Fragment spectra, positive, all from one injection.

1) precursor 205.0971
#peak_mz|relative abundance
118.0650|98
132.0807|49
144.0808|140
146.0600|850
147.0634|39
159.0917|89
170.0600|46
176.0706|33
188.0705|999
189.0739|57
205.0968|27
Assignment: Putatively Tryptophan (C11H12N2O2, [M+H]+): NC(Cc1c[nH]c2ccccc12)C(=O)O The isomer O=C(O)CNCc1c[nH]c2ccccc12 fits about as well. Belongs to Organoheterocyclic compounds / Indoles and derivatives. It comes off at 0.7 min.
Fragment ions: m/z 118.0650 C8H8N+ (loss of C3H5NO2); m/z 132.0807 C9H10N+ (loss of C2H3NO2); m/z 144.0808 C10H10N+ (loss of CH3NO2); m/z 146.0600 C9H8NO+ (loss of C2H5NO); m/z 159.0917 C10H11N2+ (loss of CH2O2); m/z 170.0600 C11H8NO+ (loss of H2O + NH3); m/z 188.0705 C11H10NO2+ (loss of NH3); m/z 205.0968 precursor

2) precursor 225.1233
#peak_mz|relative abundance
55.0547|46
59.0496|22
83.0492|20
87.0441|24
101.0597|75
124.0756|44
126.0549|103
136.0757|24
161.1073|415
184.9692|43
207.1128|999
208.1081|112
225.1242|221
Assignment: Composition C11H17N2O3+; not identified further. Estimated probability 1.00. It comes off at 1.0 min.
Fragment ions: m/z 55.0547 C4H7+ (loss of C7H10N2O3); m/z 101.0597 C5H9O2+ (loss of C6H8N2O); m/z 124.0756 C7H10NO+ (loss of C4H7NO2); m/z 126.0549 C6H8NO2+ (loss of C5H9NO); m/z 161.1073 C10H13N2+ (loss of CH2O2 + H2O); m/z 207.1128 C11H15N2O2+ (loss of H2O); m/z 225.1242 precursor

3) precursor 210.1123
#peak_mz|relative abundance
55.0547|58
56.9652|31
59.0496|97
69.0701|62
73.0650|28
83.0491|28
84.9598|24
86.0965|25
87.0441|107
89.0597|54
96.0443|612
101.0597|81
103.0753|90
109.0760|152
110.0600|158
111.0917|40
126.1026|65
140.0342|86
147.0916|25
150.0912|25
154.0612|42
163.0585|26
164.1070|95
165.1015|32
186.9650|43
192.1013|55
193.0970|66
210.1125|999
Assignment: Composition C11H16NO3+; not identified further. Estimated probability 0.94. It comes off at 1.0 min.
Candidates for C11H15NO3 [M+H]+, with the chance of each: CCC(C)C(C(=O)O)n1ccccc1=O (in silico) (15%); 2-(2-formylpyrrol-1-yl)-3-methylpentanoic acid, CCC(C)C(C(=O)O)n1cccc1C=O (5%); none of these (80%)
Fragment ions: m/z 55.0547 C4H7+ (loss of C7H9NO3); m/z 59.0496 C3H7O+ (loss of C8H9NO2); m/z 69.0701 C5H9+ (loss of C6H7NO3); m/z 73.0650 C4H9O+ (loss of C7H7NO2); m/z 83.0491 C5H7O+ (loss of C6H9NO2); m/z 86.0965 C5H12N+ (loss of C6H4O3); m/z 87.0441 C4H7O2+ (loss of C7H9NO); m/z 96.0443 C5H6NO+ (loss of C6H10O2); m/z 101.0597 C5H9O2+ (loss of C6H7NO); m/z 103.0753 C5H11O2+ (loss of C6H5NO); m/z 110.0600 C6H8NO+ (loss of C5H8O2); m/z 140.0342 C6H6NO3+ (loss of C5H10); m/z 150.0912 C9H12NO+ (loss of C2H4O2); m/z 164.1070 C10H14NO+ (loss of CH2O2); m/z 192.1013 C11H14NO2+ (loss of H2O); m/z 210.1125 precursor

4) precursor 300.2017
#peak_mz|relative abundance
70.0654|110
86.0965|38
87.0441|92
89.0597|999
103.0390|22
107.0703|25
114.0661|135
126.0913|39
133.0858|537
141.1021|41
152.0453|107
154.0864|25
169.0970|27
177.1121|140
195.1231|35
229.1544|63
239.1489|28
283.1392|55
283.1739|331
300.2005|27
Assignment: C12H26O7, seen as [M+NH4]+; assigned to Hexaethylene glycol, OCCOCCOCCOCCOCCOCCO. Class: Organooxygen compounds. Estimated probability 0.91. It comes off at 1.1 min.
Candidates for C12H26O7 [M+NH4]+, with the chance of each: Hexaethylene glycol, OCCOCCOCCOCCOCCOCCO (91%); none of these (9%)
Fragment ions: m/z 87.0441 C4H7O2+; m/z 89.0597 C4H9O2+; m/z 283.1739 C12H27O7+ (loss of NH3); m/z 300.2005 precursor

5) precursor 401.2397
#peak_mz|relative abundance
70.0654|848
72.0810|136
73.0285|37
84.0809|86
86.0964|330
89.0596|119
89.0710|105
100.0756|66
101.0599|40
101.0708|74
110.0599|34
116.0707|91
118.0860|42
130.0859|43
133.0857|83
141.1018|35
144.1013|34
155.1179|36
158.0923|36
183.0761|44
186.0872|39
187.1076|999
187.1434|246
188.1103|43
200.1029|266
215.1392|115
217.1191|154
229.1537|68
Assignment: Likely formula C18H32N4O6 ([M+H]+, ion C18H33N4O6+). Estimated probability 0.95. It comes off at 1.1 min.
Fragment ions: m/z 70.0654 C4H8N+; m/z 72.0810 C4H10N+; m/z 84.0809 C5H10N+; m/z 86.0964 C5H12N+; m/z 89.0596 C4H9O2+; m/z 89.0710 C3H9N2O+; m/z 100.0756 C5H10NO+; m/z 101.0708 C4H9N2O+; m/z 116.0707 C5H10NO2+; m/z 118.0860 C5H12NO2+; m/z 130.0859 C6H12NO2+; m/z 183.0761 C8H11N2O3+; m/z 187.1076 C8H15N2O3+; m/z 187.1434 C9H19N2O2+; m/z 200.1029 C8H14N3O3+; m/z 215.1392 C10H19N2O3+ (loss of C8H14N2O3); m/z 217.1191 C9H17N2O4+ (loss of C9H16N2O2); m/z 229.1537 C11H21N2O3+ (loss of C7H12N2O3)

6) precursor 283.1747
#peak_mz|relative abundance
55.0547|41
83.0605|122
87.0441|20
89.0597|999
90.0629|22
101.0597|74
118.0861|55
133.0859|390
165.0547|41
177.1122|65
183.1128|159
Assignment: Tentative: Hexaethylene glycol (C12H26O7, [M+H]+), OCCOCCOCCOCCOCCOCCO, or a close isomer. (Organic oxygen compounds / Organooxygen compounds) May be an in-source fragment of scan 4. It comes off at 1.1 min.
Fragment ions: m/z 87.0441 C4H7O2+ (loss of C8H20O5); m/z 89.0597 C4H9O2+ (loss of C8H18O5); m/z 177.1122 C8H17O4+ (loss of C4H10O3)

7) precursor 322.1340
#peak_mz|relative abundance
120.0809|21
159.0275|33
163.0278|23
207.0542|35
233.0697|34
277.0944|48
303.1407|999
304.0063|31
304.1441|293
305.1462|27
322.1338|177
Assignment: Not annotated. It comes off at 1.2 min.

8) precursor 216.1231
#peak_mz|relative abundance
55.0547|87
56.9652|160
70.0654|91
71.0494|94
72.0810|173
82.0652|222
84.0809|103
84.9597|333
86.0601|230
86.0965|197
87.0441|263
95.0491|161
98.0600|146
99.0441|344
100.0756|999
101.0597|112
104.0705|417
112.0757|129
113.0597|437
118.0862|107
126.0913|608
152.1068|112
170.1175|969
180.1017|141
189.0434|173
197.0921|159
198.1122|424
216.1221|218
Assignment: Likely formula C10H17NO4 ([M+H]+, ion C10H18NO4+). Estimated probability 0.92. It comes off at 1.2 min.
Candidates for C10H17NO4 [M+H]+, with the chance of each: 3-methyl-2-(4-oxopentanoylamino)butanoic acid, CC(=O)CCC(=O)NC(C(=O)O)C(C)C (10%); CC(=O)CCCC(=O)NCCCC(=O)O (in silico) (5%); Fuscoatramide, CC(=CC(=O)NCCCC(=O)O)CCO (4%); none of these (81%)
Fragment ions: m/z 55.0547 C4H7+ (loss of C6H11NO4); m/z 70.0654 C4H8N+ (loss of C6H10O4); m/z 71.0494 C4H7O+ (loss of C6H11NO3); m/z 72.0810 C4H10N+ (loss of C6H8O4); m/z 82.0652 C5H8N+ (loss of C5H10O4); m/z 84.0809 C5H10N+ (loss of C5H8O4); m/z 86.0601 C4H8NO+ (loss of C6H10O3); m/z 86.0965 C5H12N+ (loss of C5H6O4); m/z 87.0441 C4H7O2+ (loss of C6H11NO2); m/z 95.0491 C6H7O+ (loss of C4H11NO3); m/z 98.0600 C5H8NO+ (loss of C5H10O3); m/z 99.0441 C5H7O2+ (loss of C5H11NO2); m/z 100.0756 C5H10NO+ (loss of C5H8O3); m/z 101.0597 C5H9O2+ (loss of C5H9NO2); m/z 104.0705 C4H10NO2+ (loss of C6H8O2); m/z 112.0757 C6H10NO+ (loss of C4H8O3); m/z 113.0597 C6H9O2+ (loss of C4H9NO2); m/z 118.0862 C5H12NO2+ (loss of C5H6O2); m/z 126.0913 C7H12NO+ (loss of C3H6O3); m/z 152.1068 C9H14NO+ (loss of CH2O2 + H2O); m/z 170.1175 C9H16NO2+ (loss of CH2O2); m/z 180.1017 C10H14NO2+ (loss of 2 H2O); m/z 198.1122 C10H16NO3+ (loss of H2O); m/z 216.1221 precursor

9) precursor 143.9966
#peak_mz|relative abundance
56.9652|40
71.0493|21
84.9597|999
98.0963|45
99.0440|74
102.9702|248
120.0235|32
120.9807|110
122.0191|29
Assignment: No annotation. It comes off at 1.3 min.

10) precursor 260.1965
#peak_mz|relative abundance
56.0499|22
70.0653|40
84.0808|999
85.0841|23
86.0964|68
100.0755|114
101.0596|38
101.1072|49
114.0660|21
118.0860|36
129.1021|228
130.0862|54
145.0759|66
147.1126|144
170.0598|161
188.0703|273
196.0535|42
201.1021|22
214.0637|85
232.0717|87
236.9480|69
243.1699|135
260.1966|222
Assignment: Level 3: C12H25N3O3 | [M+H]+ | H-Lys-Leu-OH or isomer | CC(C)CC(NC(=O)C(N)CCCCN)C(=O)O The spectrum does not separate it from Lysyl-Isoleucine (CCC(C)C(NC(=O)C(N)CCCCN)C(=O)O). Class: Organic acids and derivatives / Carboxylic acids and derivatives. It comes off at 1.3 min.
Fragment ions: m/z 56.0499 C3H6N+; m/z 84.0808 C5H10N+ (loss of C7H16N2O3); m/z 86.0964 C5H12N+ (loss of C7H14N2O3); m/z 101.1072 C5H13N2+ (loss of C7H13NO3); m/z 129.1021 C6H13N2O+ (loss of C6H13NO2); m/z 130.0862 C6H12NO2+ (loss of C6H14N2O); m/z 147.1126 C6H15N2O2+ (loss of C6H11NO); m/z 243.1699 C12H23N2O3+ (loss of NH3); m/z 260.1966 precursor

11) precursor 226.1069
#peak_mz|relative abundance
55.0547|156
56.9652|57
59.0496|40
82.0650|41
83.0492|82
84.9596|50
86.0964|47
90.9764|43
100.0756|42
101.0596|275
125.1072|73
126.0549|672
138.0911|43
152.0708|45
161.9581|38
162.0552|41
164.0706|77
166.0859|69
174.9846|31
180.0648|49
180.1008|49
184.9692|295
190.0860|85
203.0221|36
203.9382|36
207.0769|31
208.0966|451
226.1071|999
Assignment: Likely formula C11H15NO4 ([M+H]+, ion C11H16NO4+). Estimated probability 0.92. It comes off at 1.4 min.
Candidates for C11H15NO4 [M+H]+, with the chance of each: 5-(3-hydroxy-2-methyl-4-oxo-1-pyridinyl)pentanoic acid, Cc1c(O)c(=O)ccn1CCCCC(=O)O (8%); 4-(3,4-dimethyl-2,5-dioxopyrrol-1-yl)pentanoic acid, CC1=C(C)C(=O)N(C(C)CCC(=O)O)C1=O (4%); none of these (88%)
Fragment ions: m/z 55.0547 C4H7+ (loss of C7H9NO4); m/z 59.0496 C3H7O+ (loss of C8H9NO3); m/z 82.0650 C5H8N+ (loss of C6H8O4); m/z 83.0492 C5H7O+ (loss of C6H9NO3); m/z 86.0964 C5H12N+ (loss of C6H4O4); m/z 100.0756 C5H10NO+ (loss of C6H6O3); m/z 101.0596 C5H9O2+ (loss of C6H7NO2); m/z 126.0549 C6H8NO2+ (loss of C5H8O2); m/z 138.0911 C8H12NO+ (loss of C3H4O3); m/z 152.0708 C8H10NO2+ (loss of C3H6O2); m/z 162.0552 C9H8NO2+ (loss of C2H8O2); m/z 164.0706 C9H10NO2+ (loss of C2H6O2); m/z 166.0859 C9H12NO2+ (loss of C2H4O2); m/z 180.0648 C9H10NO3+ (loss of C2H6O); m/z 180.1008 C10H14NO2+ (loss of CH2O2); m/z 190.0860 C11H12NO2+ (loss of 2 H2O); m/z 208.0966 C11H14NO3+ (loss of H2O); m/z 226.1071 precursor

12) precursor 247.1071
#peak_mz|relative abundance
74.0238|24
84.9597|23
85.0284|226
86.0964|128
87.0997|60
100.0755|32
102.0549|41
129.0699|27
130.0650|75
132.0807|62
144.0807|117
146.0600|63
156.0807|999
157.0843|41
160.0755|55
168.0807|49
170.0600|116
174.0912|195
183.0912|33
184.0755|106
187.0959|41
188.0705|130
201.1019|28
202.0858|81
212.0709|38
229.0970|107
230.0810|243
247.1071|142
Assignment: Likely formula C13H14N2O3 ([M+H]+, ion C13H15N2O3+). Estimated probability 0.93. It comes off at 1.4 min.
Candidates for C13H14N2O3 [M+H]+, with the chance of each: O=C(O)C1Cc2c([nH]c3ccccc23)C(CO)N1 (43%); 2-amino-5-(1H-indol-3-yl)-4-oxopentanoic acid, NC(CC(=O)Cc1c[nH]c2ccccc12)C(=O)O (4%); none of these (53%)
Fragment ions: m/z 85.0284 C4H5O2+ (loss of C9H10N2O); m/z 102.0549 C4H8NO2+ (loss of C9H7NO); m/z 130.0650 C9H8N+ (loss of C4H7NO3); m/z 132.0807 C9H10N+ (loss of C4H5NO3); m/z 144.0807 C10H10N+ (loss of C3H5NO3); m/z 146.0600 C9H8NO+ (loss of C4H7NO2); m/z 156.0807 C11H10N+ (loss of C2H5NO3); m/z 160.0755 C10H10NO+ (loss of C3H5NO2); m/z 168.0807 C12H10N+ (loss of CH5NO3); m/z 170.0600 C11H8NO+ (loss of C2H7NO2); m/z 174.0912 C11H12NO+ (loss of C2H3NO2); m/z 184.0755 C12H10NO+ (loss of CH5NO2); m/z 188.0705 C11H10NO2+ (loss of C2H5NO); m/z 202.0858 C12H12NO2+ (loss of CH3NO); m/z 229.0970 C13H13N2O2+ (loss of H2O); m/z 230.0810 C13H12NO3+ (loss of NH3); m/z 247.1071 precursor

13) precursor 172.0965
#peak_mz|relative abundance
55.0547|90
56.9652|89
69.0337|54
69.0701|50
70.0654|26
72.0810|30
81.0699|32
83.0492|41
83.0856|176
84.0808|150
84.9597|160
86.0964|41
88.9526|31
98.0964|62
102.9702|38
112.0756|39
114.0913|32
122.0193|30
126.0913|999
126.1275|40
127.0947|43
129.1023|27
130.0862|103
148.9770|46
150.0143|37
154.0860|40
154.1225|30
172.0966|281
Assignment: Likely formula C8H13NO3 ([M+H]+, ion C8H14NO3+). Estimated probability 0.93. It comes off at 1.5 min.
Fragment ions: m/z 55.0547 C4H7+ (loss of C4H7NO3); m/z 69.0337 C4H5O+ (loss of C4H9NO2); m/z 69.0701 C5H9+ (loss of C3H5NO3); m/z 83.0492 C5H7O+ (loss of C3H7NO2); m/z 83.0856 C6H11+ (loss of C2H3NO3); m/z 84.0808 C5H10N+ (loss of C3H4O3); m/z 86.0964 C5H12N+ (loss of C3H2O3); m/z 98.0964 C6H12N+ (loss of C2H2O3); m/z 126.0913 C7H12NO+ (loss of CH2O2); m/z 130.0862 C6H12NO2+ (loss of C2H2O); m/z 154.0860 C8H12NO2+ (loss of H2O); m/z 172.0966 precursor

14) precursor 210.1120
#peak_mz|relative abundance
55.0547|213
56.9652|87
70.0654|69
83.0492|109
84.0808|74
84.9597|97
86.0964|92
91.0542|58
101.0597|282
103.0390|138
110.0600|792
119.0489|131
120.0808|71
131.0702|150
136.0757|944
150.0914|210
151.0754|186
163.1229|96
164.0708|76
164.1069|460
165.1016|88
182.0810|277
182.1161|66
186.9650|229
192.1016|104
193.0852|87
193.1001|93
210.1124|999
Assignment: Likely formula C11H15NO3 ([M+H]+, ion C11H16NO3+). Estimated probability 1.00. It comes off at 1.5 min.
Fragment ions: m/z 55.0547 C4H7+ (loss of C7H9NO3); m/z 70.0654 C4H8N+ (loss of C7H8O3); m/z 83.0492 C5H7O+ (loss of C6H9NO2); m/z 84.0808 C5H10N+ (loss of C6H6O3); m/z 86.0964 C5H12N+ (loss of C6H4O3); m/z 91.0542 C7H7+ (loss of C4H9NO3); m/z 101.0597 C5H9O2+ (loss of C6H7NO); m/z 103.0390 C4H7O3+ (loss of C7H9N); m/z 110.0600 C6H8NO+ (loss of C5H8O2); m/z 119.0489 C8H7O+ (loss of C3H9NO2); m/z 120.0808 C8H10N+ (loss of C3H6O3); m/z 131.0702 C6H11O3+ (loss of C5H5N); m/z 136.0757 C8H10NO+ (loss of C3H6O2); m/z 150.0914 C9H12NO+ (loss of C2H4O2); m/z 151.0754 C9H11O2+ (loss of C2H5NO); m/z 164.0708 C9H10NO2+ (loss of C2H6O); m/z 164.1069 C10H14NO+ (loss of CH2O2); m/z 182.0810 C9H12NO3+ (loss of C2H4); m/z 192.1016 C11H14NO2+ (loss of H2O); m/z 193.0852 C11H13O3+ (loss of NH3); m/z 210.1124 precursor

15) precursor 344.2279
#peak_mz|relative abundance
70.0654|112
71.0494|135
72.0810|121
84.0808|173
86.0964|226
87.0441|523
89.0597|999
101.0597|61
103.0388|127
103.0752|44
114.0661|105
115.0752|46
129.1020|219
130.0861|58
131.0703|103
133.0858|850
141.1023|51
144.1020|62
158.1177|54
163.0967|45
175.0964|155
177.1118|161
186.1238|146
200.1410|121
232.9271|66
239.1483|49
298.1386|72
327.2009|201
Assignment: Composition C14H34NO8+; not identified further. Estimated probability 0.94. It comes off at 1.7 min.
Fragment ions: m/z 71.0494 C4H7O+; m/z 87.0441 C4H7O2+; m/z 89.0597 C4H9O2+; m/z 101.0597 C5H9O2+; m/z 103.0388 C4H7O3+; m/z 103.0752 C5H11O2+; m/z 115.0752 C6H11O2+; m/z 131.0703 C6H11O3+; m/z 158.1177 C8H16NO2+ (loss of C6H18O6); m/z 163.0967 C7H15O4+ (loss of C7H19NO4); m/z 175.0964 C8H15O4+ (loss of C6H19NO4); m/z 177.1118 C8H17O4+ (loss of C6H17NO4); m/z 239.1483 C10H23O6+ (loss of C4H11NO2); m/z 327.2009 C14H31O8+ (loss of NH3)

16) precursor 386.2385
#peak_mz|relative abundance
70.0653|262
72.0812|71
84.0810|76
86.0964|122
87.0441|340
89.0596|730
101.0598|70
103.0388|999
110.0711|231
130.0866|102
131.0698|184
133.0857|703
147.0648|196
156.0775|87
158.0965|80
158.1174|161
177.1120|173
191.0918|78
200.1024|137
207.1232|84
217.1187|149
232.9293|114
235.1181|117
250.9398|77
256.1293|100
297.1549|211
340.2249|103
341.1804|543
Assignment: Composition C16H36NO9+; not identified further. Estimated probability 0.98. It comes off at 1.7 min.
Fragment ions: m/z 87.0441 C4H7O2+; m/z 89.0596 C4H9O2+; m/z 101.0598 C5H9O2+; m/z 103.0388 C4H7O3+; m/z 131.0698 C6H11O3+; m/z 147.0648 C6H11O4+; m/z 158.0965 C11H12N+; m/z 158.1174 C8H16NO2+; m/z 177.1120 C8H17O4+; m/z 191.0918 C8H15O5+ (loss of C8H21NO4); m/z 207.1232 C9H19O5+ (loss of C7H17NO4); m/z 297.1549 C12H25O8+ (loss of C4H11NO); m/z 341.1804 C14H29O9+ (loss of C2H7N)

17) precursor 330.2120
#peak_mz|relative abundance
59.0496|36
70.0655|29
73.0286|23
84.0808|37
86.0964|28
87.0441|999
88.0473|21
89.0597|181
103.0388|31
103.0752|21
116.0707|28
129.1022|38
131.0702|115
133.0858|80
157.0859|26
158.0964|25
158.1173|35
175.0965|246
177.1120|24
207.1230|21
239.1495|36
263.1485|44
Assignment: Composition C13H32NO8+; not identified further. This ion alone may not settle the call. Estimated probability 0.91. It comes off at 1.8 min.
Fragment ions: m/z 87.0441 C4H7O2+; m/z 89.0597 C4H9O2+; m/z 131.0702 C6H11O3+ (loss of C7H21NO5); m/z 175.0965 C8H15O4+ (loss of C5H17NO4); m/z 263.1485 C12H23O6+ (loss of CH9NO2)

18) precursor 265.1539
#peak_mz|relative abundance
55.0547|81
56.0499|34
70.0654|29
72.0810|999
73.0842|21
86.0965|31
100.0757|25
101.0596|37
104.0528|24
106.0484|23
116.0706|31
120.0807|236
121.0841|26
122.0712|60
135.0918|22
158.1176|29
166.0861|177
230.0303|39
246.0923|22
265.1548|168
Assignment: [M+H]+, C14H20N2O3, CC(C)C(N)C(=O)NC(Cc1ccccc1)C(=O)O, Valylphenylalanine [level 2]. It comes off at 1.9 min.
Fragment ions: m/z 55.0547 C4H7+; m/z 56.0499 C3H6N+; m/z 70.0654 C4H8N+ (loss of C10H13NO3); m/z 72.0810 C4H10N+ valine immonium; m/z 86.0965 C5H12N+ (loss of C9H9NO3); m/z 100.0757 C5H10NO+ (loss of C9H11NO2); m/z 116.0706 C5H10NO2+ (loss of C9H11NO); m/z 120.0807 C8H10N+ phenylalanine immonium; m/z 166.0861 C9H12NO2+ (loss of C5H9NO); m/z 265.1548 precursor

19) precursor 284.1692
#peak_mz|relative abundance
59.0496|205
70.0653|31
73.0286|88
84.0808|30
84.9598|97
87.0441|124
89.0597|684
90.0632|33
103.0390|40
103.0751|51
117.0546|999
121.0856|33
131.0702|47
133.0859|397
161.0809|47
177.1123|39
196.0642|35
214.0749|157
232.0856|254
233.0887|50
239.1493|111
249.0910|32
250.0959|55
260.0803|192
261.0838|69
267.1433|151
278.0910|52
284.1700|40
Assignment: Likely formula C11H22O7 ([M+NH4]+, ion C11H26NO7+). Estimated probability 0.96. It comes off at 1.9 min.
Candidates for C11H22O7 [M+NH4]+, with the chance of each: O=COCCOCCOCCOCCOCCO (in silico) (13%); COC(=O)COCCOCCOCCOCCO (6%); none of these (81%)
Fragment ions: m/z 59.0496 C3H7O+; m/z 73.0286 C3H5O2+; m/z 87.0441 C4H7O2+ (loss of C7H19NO5); m/z 89.0597 C4H9O2+ (loss of C7H17NO5); m/z 103.0751 C5H11O2+ (loss of C6H15NO5); m/z 117.0546 C5H9O3+ (loss of C6H17NO4); m/z 131.0702 C6H11O3+ (loss of C5H15NO4); m/z 239.1493 C10H23O6+ (loss of CH3NO); m/z 267.1433 C11H23O7+ (loss of NH3); m/z 284.1700 precursor

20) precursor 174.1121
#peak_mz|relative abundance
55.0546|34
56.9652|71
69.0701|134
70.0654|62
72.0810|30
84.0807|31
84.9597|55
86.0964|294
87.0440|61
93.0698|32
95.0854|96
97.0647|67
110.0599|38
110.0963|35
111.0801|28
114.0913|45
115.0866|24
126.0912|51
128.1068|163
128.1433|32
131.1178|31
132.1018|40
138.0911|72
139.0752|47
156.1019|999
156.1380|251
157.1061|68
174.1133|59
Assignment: Likely formula C8H15NO3 ([M+H]+, ion C8H16NO3+). Estimated probability 0.91. It comes off at 2.0 min.
Candidates for C8H15NO3 [M+H]+, with the chance of each: N-acetyl-l-leucine, CC(=O)NC(CC(C)C)C(=O)O (8%); acetyl (2S,3S)-2-amino-3-methylpentanoate, CCC(C)C(N)C(=O)OC(C)=O (4%); N-Acetyl-allo-isoleucine, CCC(C)C(NC(C)=O)C(=O)O (4%); N-acetyl-d-norleucine, CCCCC(NC(C)=O)C(=O)O (3%); none of these (81%)
Fragment ions: m/z 69.0701 C5H9+ (loss of C3H7NO3); m/z 70.0654 C4H8N+ (loss of C4H8O3); m/z 86.0964 C5H12N+ (loss of C3H4O3); m/z 87.0440 C4H7O2+ (loss of C4H9NO); m/z 95.0854 C7H11+ (loss of CH5NO3); m/z 97.0647 C6H9O+ (loss of C2H7NO2); m/z 114.0913 C6H12NO+ (loss of C2H4O2); m/z 126.0912 C7H12NO+ (loss of CH4O2); m/z 128.1068 C7H14NO+ (loss of CH2O2); m/z 138.0911 C8H12NO+ (loss of 2 H2O); m/z 139.0752 C8H11O2+ (loss of H2O + NH3); m/z 156.1019 C8H14NO2+ (loss of H2O); m/z 174.1133 precursor

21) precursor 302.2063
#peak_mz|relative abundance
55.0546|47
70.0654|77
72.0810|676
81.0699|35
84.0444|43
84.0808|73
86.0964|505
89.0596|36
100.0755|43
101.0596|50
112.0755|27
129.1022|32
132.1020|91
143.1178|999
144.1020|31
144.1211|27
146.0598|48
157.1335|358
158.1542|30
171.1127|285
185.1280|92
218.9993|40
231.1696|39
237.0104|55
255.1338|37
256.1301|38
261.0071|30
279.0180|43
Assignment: Likely formula C14H27N3O4 ([M+H]+, ion C14H28N3O4+). Estimated probability 0.97. It comes off at 2.0 min.
Candidates for C14H27N3O4 [M+H]+, with the chance of each: Ala-Val-Ile, CCC(C)C(NC(=O)C(NC(=O)C(C)N)C(C)C)C(=O)O (17%); Ala-Val-Leu, CC(C)CC(NC(=O)C(NC(=O)C(C)N)C(C)C)C(=O)O (12%); none of these (71%)
Fragment ions: m/z 55.0546 C4H7+; m/z 70.0654 C4H8N+; m/z 72.0810 C4H10N+; m/z 84.0444 C4H6NO+; m/z 84.0808 C5H10N+; m/z 86.0964 C5H12N+; m/z 100.0755 C5H10NO+; m/z 101.0596 C5H9O2+; m/z 132.1020 C6H14NO2+ (loss of C8H14N2O2); m/z 143.1178 C7H15N2O+ (loss of C7H13NO3); m/z 146.0598 C9H8NO+ (loss of C5H20N2O3); m/z 157.1335 C8H17N2O+ (loss of C6H11NO3); m/z 171.1127 C8H15N2O2+ (loss of C6H13NO2); m/z 185.1280 C9H17N2O2+ (loss of C5H11NO2)

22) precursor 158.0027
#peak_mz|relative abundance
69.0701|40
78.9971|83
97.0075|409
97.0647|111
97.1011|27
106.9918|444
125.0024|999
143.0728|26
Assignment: Unassigned. It comes off at 2.0 min.

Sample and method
Species: Homo sapiens
Mass spectrometer: Q Exactive
Study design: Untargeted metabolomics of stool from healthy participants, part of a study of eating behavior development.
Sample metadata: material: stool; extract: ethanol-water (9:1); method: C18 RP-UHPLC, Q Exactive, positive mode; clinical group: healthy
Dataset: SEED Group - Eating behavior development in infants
